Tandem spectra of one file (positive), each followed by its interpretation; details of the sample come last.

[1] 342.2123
[87.0441, 100] C4H7O2+ | [103.0389, 69] C4H7O3+ | [89.0596, 36] C4H9O2+ | [59.0496, 16] C3H7O+ | [133.0858, 12] C6H13O3+ | [70.0655, 11] | [103.0753, 10] C5H11O2+ | [117.0547, 9] C5H9O3+ | [163.0754, 5] C10H11O2+ | [147.1014, 5] C7H15O3+ | [147.0655, 4] | [105.0336, 4] | [288.2891, 2] | [84.9449, 2]
Assignment: C14H32NO8+; most likely C14H28O8 as [M+NH4]+. No structure assigned. Eluted at 2.6 min.
Chance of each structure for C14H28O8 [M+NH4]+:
- 19% COCCOCCOCCOCCOCCOCC(=O)OC
- 4% formylmethyl hexaethylene glycol, O=CCOCCOCCOCCOCCOCCOCCO
- 4% COC(=O)CCOCCOCCOCCOCCOCCO
- 73% something else

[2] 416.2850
[89.0597, 100] C4H9O2+ | [133.0859, 67] C6H13O3+ | [59.0496, 13] C3H7O+ | [147.1014, 12] C7H15O3+ | [177.1120, 12] C8H17O4+ | [103.0754, 10] C5H11O2+ | [70.0653, 6] | [191.1276, 5] C9H19O4+ | [86.0966, 5] | [399.2604, 4] C18H39O9+ loss of NH3 | [87.0440, 4] C4H7O2+ | [336.1165, 3] | [107.0706, 3] | [101.0603, 3]
Assignment: C18H42NO9+; most likely C18H38O9 as [M+NH4]+. No structure assigned. Class: Organooxygen compounds. Eluted at 2.9 min.
Chance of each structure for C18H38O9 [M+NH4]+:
- 13% CC(O)COC(C)COCCOCCOCCOCCOCCOCCO (in silico)
- 5% COCCOCCOCCOCCOCCOCCOCCOCCCO
- 5% COCCOCCOCCOCCOCCOCCOCCOCCOC
- 3% CC(CO)OCC(C)OCCOCCOCCOCCOCCOCCO (in silico)
- 74% something else

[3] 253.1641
[59.0496, 100] C3H7O+ | [103.0753, 97] C5H11O2+ | [89.0596, 86] C4H9O2+ | [133.0856, 34] C6H13O3+ | [110.0712, 25] | [73.0287, 20] | [147.1013, 7] C7H15O3+ | [70.0654, 6] | [136.0748, 6] | [87.0440, 6] C4H7O2+ | [207.0692, 4] | [181.8228, 4] | [69.9295, 4] | [51.0379, 3]
Assignment: Level 3: C11H24O6 | [M+H]+ | 2,5,8,11,14-Pentaoxahexadecan-16-ol or isomer | COCCOCCOCCOCCOCCO. Class: Organic oxygen compounds / Organooxygen compounds. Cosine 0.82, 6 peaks. Eluted at 2.0 min.

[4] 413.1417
[136.0618, 100] C5H6N5+ protonated adenine | [162.0412, 80] C6H4N5O+ | [281.0991, 64] C10H13N6O4+ (*n1cnc2c(NC(=O)NC(C(=O)O)C(C)O)ncnc21) | [120.0654, 19] C4H10NO3+ (*NC(C(=O)O)C(C)O) | [70.0656, 12] | [282.1019, 3] | [345.7107, 2] | [84.0809, 2]
Assignment: C15H20N6O8, seen as [M+H]+. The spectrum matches N6-Threonylcarbamoyladenosine, CC(O)C(NC(=O)Nc1ncnc2c1ncn2C1OC(CO)C(O)C1O)C(=O)O (MSI level 2). Belongs to Nucleosides, nucleotides, and analogues / Purine nucleosides. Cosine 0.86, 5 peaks. Eluted at 1.9 min.

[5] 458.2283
[136.0756, 100] C8H10NO+ | [249.1593, 52] C14H21N2O2+ | [86.0964, 40] C5H12N+ | [70.0654, 29] C4H8N+ | [277.1541, 17] C15H21N2O3+ | [182.0804, 5] C9H12NO3+ | [216.8294, 4] | [181.1200, 4] | [129.1027, 4] | [201.8575, 4] | [67.9955, 3]
Assignment: C24H32N3O6+; most likely C24H31N3O6 as [M+H]+. No structure assigned. Class: Polypeptides. Eluted at 2.7 min.
Chance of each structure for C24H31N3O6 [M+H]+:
- 45% Tyr-Leu-Tyr, CC(C)CC(NC(=O)C(N)Cc1ccc(O)cc1)C(=O)NC(Cc1ccc(O)cc1)C(=O)O
- 55% something else

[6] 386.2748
[89.0597, 100] C4H9O2+ | [133.0859, 50] C6H13O3+ | [59.0496, 41] C3H7O+ | [103.0752, 34] C5H11O2+ | [147.1016, 25] C7H15O3+ | [70.0654, 16] | [191.1276, 11] C9H19O4+ | [369.2487, 11] C17H37O8+ loss of NH3 | [87.0441, 9] C4H7O2+ | [117.0910, 3] | [161.1175, 3] | [120.0808, 3] | [205.1436, 3] | [177.1126, 3]
Assignment: C17H40NO8+; most likely C17H36O8 as [M+NH4]+. No structure assigned. Eluted at 3.1 min.

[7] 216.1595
[198.1487, 100] C11H20NO2+ loss of H2O | [216.1594, 57] C11H22NO3+ (precursor) | [180.1382, 38] C11H18NO+ loss of 2 H2O | [153.1271, 12] C10H17O+ loss of CH5NO2 | [135.1171, 11] C10H15+ loss of CH7NO3 | [70.0654, 10] C4H8N+ | [84.0446, 9] C4H6NO+ | [152.1432, 8] C10H18N+ loss of CH2O2 + H2O | [125.0962, 8] C8H13O+ loss of C3H9NO2 | [163.1118, 8] C11H15O+ loss of 2 H2O + NH3 | [162.1273, 7] C11H16N+ loss of 3 H2O | [85.0647, 7] C5H9O+ | [121.1010, 6] C9H13+ loss of C2H9NO3 | [95.0854, 6] C7H11+
Assignment: C11H22NO3+; most likely C11H21NO3 as [M+H]+. No structure assigned. Eluted at 2.3 min.

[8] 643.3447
[70.0654, 100] C4H8N+ | [136.0758, 49] C8H10NO+ | [229.1550, 29] C11H21N2O3+ | [233.1285, 29] C13H17N2O2+ | [480.2822, 23] C23H38N5O6+ | [261.1230, 18] C14H17N2O3+ | [383.2301, 17] | [155.0816, 17] C7H11N2O2+ | [643.3455, 11] C32H47N6O8+ (precursor) | [286.1753, 10] C13H24N3O4+ | [127.0868, 10] C6H11N2O+ | [126.0548, 8] C6H8NO2+ | [98.0599, 4] | [415.1989, 3]
Assignment: C32H47N6O8+; most likely C32H46N6O8 as [M+H]+. No structure assigned. Eluted at 2.9 min.
Chance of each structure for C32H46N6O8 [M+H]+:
- 9% CCC(C)C(NC(=O)C1CCCN1C(=O)CNC(=O)C1CCCN1C(=O)C1CCCN1C(=O)C(N)Cc1ccc(O)cc1)C(=O)O (in silico)
- 7% CC(C)CC(NC(=O)C1CCCN1C(=O)CNC(=O)C1CCCN1C(=O)C1CCCN1C(=O)C(N)Cc1ccc(O)cc1)C(=O)O (in silico)
- 84% something else

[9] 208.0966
[120.0807, 100] C8H10N+ phenylalanine immonium | [166.0862, 25] C9H12NO2+ loss of C2H2O | [84.9597, 11] | [162.0912, 11] C10H12NO+ loss of CH2O2 | [143.9970, 5] | [121.0837, 4] | [149.0598, 3] C9H9O2+ (*C(Cc1ccccc1)C(=O)O) | [102.9701, 2]
Assignment: [M+H]+, C11H13NO3, c1ccccc1CC(NC(C)=O)C(=O)O, N-acetylphenylalanine [level 2]. (Organic acids and derivatives > Carboxylic acids and derivatives). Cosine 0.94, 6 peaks. Eluted at 2.6 min.

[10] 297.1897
[89.0597, 100] C4H9O2+ | [133.0858, 48] C6H13O3+ | [59.0496, 10] C3H7O+ | [177.1120, 6] C8H17O4+ | [107.0701, 5] C4H11O3+ | [87.0440, 5] C4H7O2+ | [195.1226, 4] C8H19O5+ | [103.0753, 4] C5H11O2+ | [147.1015, 3] C7H15O3+ | [297.1903, 2] C13H29O7+ (precursor)
Assignment: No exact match. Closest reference: Tetraethyleneglycol monobutyl ether, CCCCOCCOCCOCCOCCO ([M+H]+ 251.1853), shifted by +46.0055 (+CH2O2). 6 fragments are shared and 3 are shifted. That gives C13H28O7 ([M+H]+). The scaffold is a hypothesis. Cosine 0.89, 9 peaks. Eluted at 2.3 min.

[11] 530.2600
[70.0654, 100] C4H8N+ | [136.0761, 21] C8H10NO+ | [270.1464, 13] | [367.1974, 10] C17H27N4O5+ | [233.1270, 9] | [127.0866, 8] C6H11N2O+ | [195.8753, 7] | [206.8427, 6] | [124.9017, 6] | [406.2826, 6] | [244.1765, 6] C10H22N5O2+ | [66.9335, 6] | [342.8042, 6] | [155.0813, 5] C7H11N2O2+
Assignment: C26H36N5O7+; most likely C26H35N5O7 as [M+H]+. No structure assigned. Class: Polypeptides. Eluted at 1.9 min.
Chance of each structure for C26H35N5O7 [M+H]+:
- 19% NC(Cc1ccc(O)cc1)C(=O)N1CCCC1C(=O)N1CCCC1C(=O)NCC(=O)N1CCCC1C(=O)O (in silico)
- 81% something else

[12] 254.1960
[73.0650, 100] C4H9O+ | [117.0909, 85] C6H13O2+ | [89.0596, 84] C4H9O2+ | [59.0495, 49] C3H7O+ | [103.0753, 41] C5H11O2+ | [231.0538, 39] | [237.1694, 38] C11H25O5+ loss of NH3 | [133.0859, 30] C6H13O3+ | [131.1066, 23] C7H15O2+ | [195.0993, 21] | [249.0639, 19] | [213.0434, 14] | [147.1016, 12] | [87.0805, 11] C5H11O+
Assignment: C11H28NO5+; most likely C11H24O5 as [M+NH4]+. No structure assigned. Class: Organooxygen compounds. Eluted at 2.6 min.
Chance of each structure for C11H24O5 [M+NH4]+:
- 30% 1-[2-[2-(2-ethoxyethoxy)ethoxy]ethoxy]-2-methoxyethane, CCOCCOCCOCCOCCOC
- 70% something else

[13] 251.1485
[87.0440, 100] C4H7O2+ | [59.0495, 14] C3H7O+ | [101.0595, 14] C5H9O2+ | [117.0545, 4] | [103.0751, 2] | [224.1607, 2] | [59.0833, 2] | [88.0480, 2] | [120.0790, 2] | [117.9524, 2]
Assignment: C11H23O6+; most likely C11H22O6 as [M+H]+. No structure assigned. Eluted at 2.5 min.

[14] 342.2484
[89.0597, 100] C4H9O2+ | [59.0496, 84] C3H7O+ | [103.0753, 64] C5H11O2+ | [147.1015, 43] C7H15O3+ | [133.0858, 33] C6H13O3+ | [325.2217, 25] C15H33O7+ loss of NH3 | [101.0596, 11] C5H9O2+ | [87.0442, 10] C4H7O2+ | [191.1280, 8] | [205.1436, 8] | [161.1172, 7] C8H17O3+ | [86.0964, 6] | [117.0909, 5] C6H13O2+ | [209.1384, 5] C9H21O5+
Assignment: C15H36NO7+; most likely C15H32O7 as [M+NH4]+. No structure assigned. Eluted at 2.9 min.
Chance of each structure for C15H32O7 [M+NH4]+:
- 11% CCOCCOCCOCCOCCOCCOCCOC
- 8% COCCOCCCOCCOCCOCCOCCOC (in silico)
- 3% OCCCOCCCOCCCOCCOCCOCCO (in silico)
- 78% something else

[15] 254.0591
[156.0114, 100] C6H6NO2S+ loss of C4H6N2O | [254.0592, 52] C10H12N3O3S+ (precursor) | [108.0443, 46] C6H6NO+ | [92.0494, 20] C6H6N+ | [99.0552, 20] C4H7N2O+ | [188.0816, 16] C10H10N3O+ loss of H2O2S | [93.0572, 16] C6H7N+• | [160.0868, 15] C9H10N3+ loss of CH2O3S | [147.0790, 15] C8H9N3+• | [68.0497, 7] C4H6N+ | [110.0599, 6] C6H8NO+ | [190.0982, 4] C10H12N3O+ loss of O2S | [194.0384, 3] | [146.0714, 2]
Assignment: C10H12N3O3S+; most likely C10H11N3O3S as [M+H]+. No structure assigned. Eluted at 2.9 min.

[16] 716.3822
[70.0654, 100] C4H8N+ | [167.0815, 84] C8H11N2O2+ | [86.0964, 76] C5H12N+ | [185.0920, 49] C8H13N2O3+ | [280.1650, 39] C14H22N3O3+ | [298.1755, 31] C14H24N3O4+ | [157.0971, 28] C7H13N2O2+ | [496.2399, 18] | [500.3076, 18] | [365.1461, 17] C16H21N4O6+ | [383.1566, 13] | [199.1804, 12] C11H23N2O+ | [478.2293, 12] | [514.2509, 12] C22H36N5O9+
Assignment: C31H54N7O12+; most likely C31H53N7O12 as [M+H]+. No structure assigned. Class: Polypeptides. Eluted at 2.8 min.

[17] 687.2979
[136.0757, 100] C8H10NO+ | [249.1595, 40] C14H21N2O2+ | [70.0654, 23] C4H8N+ | [277.1541, 23] C15H21N2O3+ | [133.0607, 20] C4H9N2O3+ | [86.0964, 18] C5H12N+ | [279.0970, 11] C13H15N2O5+ | [411.1508, 9] C17H23N4O8+ | [248.0874, 8] C8H14N3O6+ | [251.1022, 6] C12H15N2O4+ | [233.0920, 5] C12H13N2O3+ | [231.0609, 4] | [87.0553, 3] | [137.0791, 3]
Assignment: C32H43N6O11+; most likely C32H42N6O11 as [M+H]+. No structure assigned. Eluted at 2.4 min.
Chance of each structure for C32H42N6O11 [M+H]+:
- 30% CC(C)CC(NC(=O)C(N)Cc1ccc(O)cc1)C(=O)NC(Cc1ccc(O)cc1)C(=O)NC(CC(=O)O)C(=O)NC(CC(N)=O)C(=O)O
- 5% CCC(C)C(NC(=O)C(N)Cc1ccc(O)cc1)C(=O)NC(Cc1ccc(O)cc1)C(=O)NC(CC(=O)O)C(=O)NC(CC(N)=O)C(=O)O (in silico)
- 65% something else

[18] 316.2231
[86.0965, 100] C5H12N+ | [199.1807, 37] C11H23N2O+ | [227.1757, 10] C12H23N2O2+ loss of C3H7NO2 | [87.0439, 9] C4H7O2+ | [203.1386, 2] | [200.1843, 2] | [70.0655, 2] | [248.9734, 2]
Assignment: C15H30N3O4+; most likely C15H29N3O4 as [M+H]+. No structure assigned. Class: Polypeptides. Eluted at 1.5 min.
Chance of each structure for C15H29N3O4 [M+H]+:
- 9% Ile-Ile-Ala, CCC(C)C(N)C(=O)NC(C(=O)NC(C)C(=O)O)C(C)CC
- 6% Leu-Leu-Ala, CC(C)CC(N)C(=O)NC(CC(C)C)C(=O)NC(C)C(=O)O
- 6% Ile-Leu-Ala, CCC(C)C(N)C(=O)NC(CC(C)C)C(=O)NC(C)C(=O)O
- 5% Leu-Ile-Ala, CCC(C)C(NC(=O)C(N)CC(C)C)C(=O)NC(C)C(=O)O
- 74% something else

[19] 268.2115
[73.0650, 100] C4H9O+ | [89.0597, 91] C4H9O2+ | [59.0496, 83] C3H7O+ | [117.0909, 70] C6H13O2+ | [87.0805, 46] C5H11O+ | [251.1852, 33] C12H27O5+ loss of NH3 | [195.1227, 32] C8H19O5+ loss of C4H11N | [131.1071, 30] C7H15O2+ | [103.0753, 20] C5H11O2+ | [133.0857, 17] C6H13O3+ | [147.1015, 9] C7H15O3+ | [87.0444, 5] C4H7O2+ | [175.1323, 4] C9H19O3+ loss of C3H11NO2 | [209.1381, 4] C9H21O5+ loss of C3H9N
Assignment: C12H30NO5+; most likely C12H26O5 as [M+NH4]+. No structure assigned. Eluted at 3.0 min.
Chance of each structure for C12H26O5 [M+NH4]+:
- 30% 1-[2-[2-[2-(2-methoxyethoxy)ethoxy]ethoxy]ethoxy]propane, CCCOCCOCCOCCOCCOC
- 70% something else

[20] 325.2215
[89.0597, 100] C4H9O2+ | [59.0496, 94] C3H7O+ | [103.0753, 39] C5H11O2+ | [133.0859, 25] C6H13O3+ | [147.1014, 19] C7H15O3+ | [101.0599, 10] C5H9O2+ | [87.0440, 8] C4H7O2+ | [70.0654, 7] | [161.1167, 2] | [107.0702, 2] | [307.1118, 2]
Assignment: C15H33O7+; most likely C15H32O7 as [M+H]+. No structure assigned. Class: Organooxygen compounds. Eluted at 2.9 min.
Chance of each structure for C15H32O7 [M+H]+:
- 6% OCCCOCCCOCCCOCCOCCOCCO (in silico)
- 5% CCOCCOCCOCCOCCOCCOCCOC
- 3% COCCOCCCOCCOCCOCCOCCOC (in silico)
- 86% something else

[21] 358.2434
[89.0597, 100] C4H9O2+ | [133.0858, 75] C6H13O3+ | [177.1118, 16] C8H17O4+ | [341.2169, 16] C15H33O8+ loss of NH3 | [70.0654, 13] | [87.0441, 6] C4H7O2+ | [147.1015, 5] C7H15O3+ | [59.0496, 4] C3H7O+
Assignment: C15H36NO8+; most likely C15H32O8 as [M+NH4]+. No structure assigned. Class: Organooxygen compounds. Eluted at 2.5 min.
Chance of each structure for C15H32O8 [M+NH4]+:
- 30% COCCOCCOCCOCCOCCOCCOCCO
- 19% OCCCOCCOCCOCCOCCOCCOCCO
- 17% CC(O)COCCOCCOCCOCCOCCOCCO
- 3% CC(CO)OCCOCCOCCOCCOCCOCCO (in silico)
- 31% something else

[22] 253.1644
[89.0598, 100] C4H9O2+ | [133.0858, 31] C6H13O3+ | [195.1227, 21] C8H19O5+ loss of C3H6O | [136.0754, 16] | [110.0713, 15] | [59.0497, 14] C3H7O+ | [107.0703, 4] C4H11O3+ | [177.1122, 4] C8H17O4+ loss of C3H8O2 | [151.0974, 3] C6H15O4+ | [103.0752, 3] C5H11O2+ | [70.0656, 3] | [83.0604, 2]
Assignment: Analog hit: Tetraethyleneglycol monobutyl ether | CCCCOCCOCCOCCOCCO | [M+H]+ | delta +1.9793 | +O -CH2. 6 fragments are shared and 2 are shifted. Likely C11H24O6, observed as [M+H]+. The scaffold is a hypothesis. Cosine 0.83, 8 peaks. Eluted at 1.5 min.

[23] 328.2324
[89.0597, 100] C4H9O2+ | [133.0858, 53] C6H13O3+ | [59.0496, 29] C3H7O+ | [147.1015, 19] C7H15O3+ | [103.0753, 19] C5H11O2+ | [311.2057, 18] C14H31O7+ loss of NH3 | [191.1277, 6] | [177.1121, 6] C8H17O4+ | [87.0441, 4] | [107.0702, 4] | [195.1225, 3] | [269.1355, 3] | [101.0597, 3] | [209.1385, 3]
Assignment: C14H34NO7+; most likely C14H30O7 as [M+NH4]+. No structure assigned. Class: Organooxygen compounds. Eluted at 2.6 min.
Chance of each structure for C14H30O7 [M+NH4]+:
- 10% OCCCOCCOCCOCCOCCOCCCO
- 5% OCCCOCCCOCCOCCOCCOCCO (in silico)
- 4% CC(O)COC(C)COCCOCCOCCOCCO (in silico)
- 81% something else

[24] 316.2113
[102.0913, 100] C5H12NO+ | [316.2114, 45] C16H30NO5+ (precursor) | [123.1168, 24] C9H15+ | [81.0701, 5] C6H9+ | [87.0441, 5] C4H7O2+ | [84.0808, 5] C5H10N+ | [149.0593, 3] | [62.0604, 2] | [103.0944, 2] | [115.0389, 2]
Assignment: C16H30NO5+; most likely C16H29NO5 as [M+H]+. No structure assigned. Class: Fatty Acyls. Eluted at 1.9 min.
Chance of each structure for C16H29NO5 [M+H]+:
- 11% COC(=O)CCC(=O)OCCN1C(C)(C)CC(O)CC1(C)C
- 3% CC1(C)CC(OC(=O)CCCC(=O)O)CC(C)(C)N1CCO (in silico)
- 3% COC(=O)CCC(=O)OC1CC(C)(C)N(CCO)C(C)(C)C1 (in silico)
- 83% something else

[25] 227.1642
[109.1012, 100] C8H13+ | [127.1117, 38] C8H15O+ | [151.1120, 31] C10H15O+ loss of C3H8O2 | [123.0802, 27] C8H11O+ | [209.1535, 16] C13H21O2+ loss of H2O | [71.0493, 16] C4H7O+ | [133.1012, 13] C10H13+ loss of C3H10O3 | [163.9405, 13] | [181.9507, 12] | [149.1327, 11] C11H17+ loss of C2H6O3 | [121.1011, 10] C9H13+ | [167.1428, 9] C11H19O+ loss of C2H4O2 | [191.1432, 8] C13H19O+ loss of 2 H2O | [67.0546, 5] C5H7+
Assignment: The ion is C13H23O3+. Eluted at 2.9 min.

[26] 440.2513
[127.0865, 100] C6H11N2O+ | [70.0654, 94] C4H8N+ | [155.0815, 54] C7H11N2O2+ | [252.1347, 14] C12H18N3O3+ | [140.0683, 14] C5H8N4O+• | [337.2249, 8] | [286.1777, 8] | [128.9902, 6]
Assignment: C20H34N5O6+; most likely C20H33N5O6 as [M+H]+. No structure assigned. Class: Polypeptides. Eluted at 1.6 min.
Chance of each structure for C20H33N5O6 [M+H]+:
- 8% CCC(C)C(NC(=O)C1CCCN1C(=O)C1CCCN1C(=O)CN)C(=O)NCC(=O)O (in silico)
- 4% CC(C)CC(NC(=O)C1CCCN1C(=O)C1CCCN1C(=O)CN)C(=O)NCC(=O)O (in silico)
- 88% something else

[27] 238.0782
[238.0785, 100] C11H10F2N3O+ (precursor) | [169.0459, 61] C9H7F2O+ loss of C2H3N3 | [127.0353, 17] C7H5F2+ | [141.0509, 10] C8H7F2+ loss of C3H3N3O | [120.0807, 9] C8H10N+ | [70.0402, 7] | [151.0354, 5] C9H5F2+ loss of C2H5N3O | [121.0447, 5] C8H6F+ | [141.0146, 3] C7H3F2O+ loss of C4H7N3 | [170.0492, 3] | [87.0440, 2] | [192.1022, 2] | [187.0565, 2]
Assignment: C11H10F2N3O+; most likely C11H9F2N3O as [M+H]+. No structure assigned. Class: Benzene and substituted derivatives. Eluted at 2.8 min.
Chance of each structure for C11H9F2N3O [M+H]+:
- 49% Fc1ccc(C2(Cn3cncn3)CO2)c(F)c1
- 51% something else

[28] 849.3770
[136.0756, 100] C8H10NO+ | [292.1285, 40] C14H18N3O4+ | [181.0970, 29] C9H13N2O2+ | [101.0709, 25] C4H9N2O+ | [420.1875, 19] | [84.0445, 17] C4H6NO+ | [70.0654, 17] C4H8N+ | [264.1336, 12] C13H18N3O3+ | [275.1014, 11] | [247.1069, 9] C13H15N2O3+ | [74.0601, 7] C3H8NO+ | [246.1233, 7] C13H16N3O2+ | [129.0656, 6] C5H9N2O2+ | [403.1617, 5]
Assignment: The ion is C41H53N8O12+. Class: Polypeptides. Eluted at 3.0 min.

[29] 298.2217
[59.0495, 100] C3H7O+ | [103.0753, 64] C5H11O2+ | [89.0597, 58] C4H9O2+ | [147.1015, 28] C7H15O3+ | [281.1953, 27] C13H29O6+ loss of NH3 | [161.1172, 10] C8H17O3+ | [117.0909, 9] C6H13O2+ | [101.0597, 6] C5H9O2+ | [205.1428, 6] C10H21O4+ loss of C3H11NO2 | [165.1112, 5] C7H17O4+ | [223.1542, 3] | [87.0439, 3] | [57.0339, 3]
Assignment: C13H32NO6+; most likely C13H28O6 as [M+NH4]+. No structure assigned. Class: Organooxygen compounds. Eluted at 2.7 min.
Chance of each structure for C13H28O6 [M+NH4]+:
- 9% COCCOCCCOCCOCCOCCOC (in silico)
- 3% OCCCOCCCOCCCOCCOCCO (in silico)
- 88% something else

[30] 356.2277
[87.0441, 100] C4H7O2+ | [101.0597, 17] C5H9O2+ | [89.0598, 16] C4H9O2+ | [133.0856, 8] C6H13O3+ | [59.0496, 5] C3H7O+ | [339.2012, 4] C15H31O8+ loss of NH3 | [103.0388, 4] | [131.0704, 3] | [117.0547, 3]
Assignment: C15H34NO8+; most likely C15H30O8 as [M+NH4]+. No structure assigned. Eluted at 2.9 min.

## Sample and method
Sample origin: Homo sapiens
Instrument: Q Exactive
Preparation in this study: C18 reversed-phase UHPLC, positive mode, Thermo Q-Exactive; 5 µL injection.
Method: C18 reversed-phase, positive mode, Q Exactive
Time: 19:00
Data set: SEED - - part 1 Jan 2018
Tags: SEED, Human
